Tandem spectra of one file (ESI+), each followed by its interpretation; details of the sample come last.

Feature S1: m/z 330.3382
106.097 28,
204.130 5,
213.181 6,
236.148 6,
249.128 9,
263.225 5,
272.222 25,
311.259 10,
312.329 100 [C20H42NO+ loss of H2O],
313.110 14
Interpretation: Composition C20H44NO2+; not identified further. Retention time: 29.7 min.

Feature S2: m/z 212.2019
72.081 100 [C4H10N+],
126.132 8,
136.125 3,
141.115 17,
170.163 4,
195.199 7
Interpretation: Composition C13H26NO+; not identified further. Retention time: 29.7 min.

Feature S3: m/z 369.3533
109.102 5 [C8H13+],
135.118 9 [C10H15+],
147.118 10 [C11H15+],
149.133 6 [C11H17+],
161.133 12 [C12H17+],
175.149 6 [C13H19+],
189.165 5 [C14H21+],
215.181 5 [C16H23+],
243.212 5 [C18H27+],
369.354 100 [C27H45+ (precursor)]
Interpretation: Composition C27H45+; not identified further. Class: Steroids and steroid derivatives. Retention time: 29.8 min.

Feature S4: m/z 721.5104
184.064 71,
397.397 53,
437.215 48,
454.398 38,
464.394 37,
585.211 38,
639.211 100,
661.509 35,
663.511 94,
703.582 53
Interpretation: Unassigned. Retention time: 31.0 min.

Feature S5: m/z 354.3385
272.025 25,
294.293 10,
295.267 6,
309.342 15,
310.222 7,
318.384 8,
319.091 6,
327.394 8,
336.328 100 [C22H42NO+ loss of H2O],
337.340 12
Interpretation: Composition C22H44NO2+; not identified further. Retention time: 32.3 min.

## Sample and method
Sample origin: Homo sapiens
MS platform: LTQ Orbitrap Velos
Sample: treatment: viral protein NSP7 plasmid; time: 48 h; strain: HEK293T; material: cells
Study: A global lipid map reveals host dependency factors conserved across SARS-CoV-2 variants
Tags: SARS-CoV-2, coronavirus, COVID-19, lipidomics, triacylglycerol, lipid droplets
